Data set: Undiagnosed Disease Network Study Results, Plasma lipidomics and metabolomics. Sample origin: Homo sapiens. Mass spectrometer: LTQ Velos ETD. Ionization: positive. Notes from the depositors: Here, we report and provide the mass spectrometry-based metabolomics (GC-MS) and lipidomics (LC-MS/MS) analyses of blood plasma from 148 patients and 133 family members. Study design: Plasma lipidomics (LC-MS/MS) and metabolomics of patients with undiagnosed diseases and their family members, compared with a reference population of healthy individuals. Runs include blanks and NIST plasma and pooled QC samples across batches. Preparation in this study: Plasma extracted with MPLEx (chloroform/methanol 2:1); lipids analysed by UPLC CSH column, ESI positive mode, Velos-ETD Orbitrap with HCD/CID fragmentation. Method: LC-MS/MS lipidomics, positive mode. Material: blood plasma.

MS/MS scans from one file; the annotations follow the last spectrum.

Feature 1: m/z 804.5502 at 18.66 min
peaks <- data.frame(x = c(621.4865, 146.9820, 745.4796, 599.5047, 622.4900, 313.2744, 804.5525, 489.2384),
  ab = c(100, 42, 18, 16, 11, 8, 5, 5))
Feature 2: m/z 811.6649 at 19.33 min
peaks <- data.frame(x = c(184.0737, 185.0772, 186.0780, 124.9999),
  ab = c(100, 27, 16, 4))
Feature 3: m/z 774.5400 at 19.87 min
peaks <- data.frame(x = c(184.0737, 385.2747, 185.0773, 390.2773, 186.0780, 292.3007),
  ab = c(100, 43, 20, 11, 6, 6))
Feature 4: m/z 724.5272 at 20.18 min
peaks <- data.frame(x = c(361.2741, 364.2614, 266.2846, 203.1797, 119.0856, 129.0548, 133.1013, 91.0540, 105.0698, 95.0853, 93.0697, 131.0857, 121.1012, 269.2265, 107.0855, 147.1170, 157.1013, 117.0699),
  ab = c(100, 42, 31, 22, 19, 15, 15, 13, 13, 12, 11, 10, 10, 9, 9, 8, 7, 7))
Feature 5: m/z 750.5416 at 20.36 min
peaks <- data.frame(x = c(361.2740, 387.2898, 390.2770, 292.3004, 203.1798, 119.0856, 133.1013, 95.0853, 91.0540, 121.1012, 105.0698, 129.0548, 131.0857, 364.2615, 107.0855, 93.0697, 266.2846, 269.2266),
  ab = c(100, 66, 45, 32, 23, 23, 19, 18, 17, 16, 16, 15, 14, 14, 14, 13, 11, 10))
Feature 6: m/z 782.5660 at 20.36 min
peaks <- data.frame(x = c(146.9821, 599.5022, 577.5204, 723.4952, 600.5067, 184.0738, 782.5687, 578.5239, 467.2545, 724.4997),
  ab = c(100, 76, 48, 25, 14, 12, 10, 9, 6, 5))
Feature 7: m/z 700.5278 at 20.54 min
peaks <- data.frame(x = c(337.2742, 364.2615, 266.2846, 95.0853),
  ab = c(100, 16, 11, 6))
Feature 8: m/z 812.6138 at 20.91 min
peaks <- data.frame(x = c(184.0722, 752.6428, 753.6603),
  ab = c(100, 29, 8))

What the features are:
1 (804.5502): C44H80NNaO8P+; most likely C44H80NO8P as [M+Na]+. No structure assigned. Likely class: Glycerophospholipids.
Peaks:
- 146.9820: C2H5NaO4P+
- 313.2744: C19H37O3+
- 489.2384: C25H39NaO6P+
- 599.5047: C39H67O4+
- 745.4796: C41H71NaO8P+ loss of C3H9N
- 804.5525: C44H80NNaO8P+ (precursor)
2 (811.6649): Level 3: SM 42:3;O2 | C47H91N2O6P | [M+H]+. Sum composition; the individual chains are not resolved.
Peaks:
- 124.9999: C2H6O4P+
- 184.0737: C5H15NO4P+
3 (774.5400): The ion is C45H77NO7P+. Likely class: Glycerophospholipids.
Peaks:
- 184.0737: C5H15NO4P+
- 292.3007: C20H38N+
- 385.2747: C25H37O3+
- 390.2773: C20H41NO4P+
4 (724.5272): The ion is C41H75NO7P+. Likely class: Glycerophospholipids.
Peaks:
- 91.0540: C7H7+
- 93.0697: C7H9+
- 95.0853: C7H11+
- 105.0698: C8H9+
- 107.0855: C8H11+
- 117.0699: C9H9+
- 119.0856: C9H11+
- 121.1012: C9H13+
- 129.0548: C6H9O3+
- 131.0857: C10H11+
- 133.1013: C10H13+
- 147.1170: C11H15+
- 157.1013: C12H13+
- 203.1797: C15H23+
- 266.2846: C18H36N+
- 269.2265: C20H29+
- 361.2741: C23H37O3+
- 364.2614: C18H39NO4P+
5 (750.5416): The ion is C43H77NO7P+. Likely class: Glycerophospholipids.
Peaks:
- 91.0540: C7H7+
- 93.0697: C7H9+
- 95.0853: C7H11+
- 105.0698: C8H9+
- 107.0855: C8H11+
- 119.0856: C9H11+
- 121.1012: C9H13+
- 129.0548: C6H9O3+
- 131.0857: C10H11+
- 133.1013: C10H13+
- 203.1798: C15H23+
- 266.2846: C18H36N+
- 269.2266: C20H29+
- 292.3004: C20H38N+
- 361.2740: C23H37O3+
- 364.2615: C18H39NO4P+
- 387.2898: C25H39O3+
- 390.2770: C20H41NO4P+
6 (782.5660): Lipid PC 34:1 (C42H82NO8P, [M+Na]+); chains and positions are not fixed.
Peaks:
- 146.9821: C2H5NaO4P+
- 467.2545: C23H41NaO6P+
- 577.5204: C37H69O4+
- 723.4952: C39H73NaO8P+ loss of C3H9N
- 782.5687: C42H82NNaO8P+ (precursor)
7 (700.5278): [M+H]+ of PE O-34:3, C39H74NO7P; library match, given at the level the spectrum supports. (ether phosphatidylethanolamine).
Peaks:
- 95.0853: C7H11+
- 266.2846: C18H36N+
- 337.2742: C21H37O3+
- 364.2615: C18H39NO4P+
8 (812.6138): Fragments are those of a phosphatidylcholine. Mass fits PC 38:3, C46H86NO8P, as [M+H]+. Sum composition; the individual chains are not resolved.
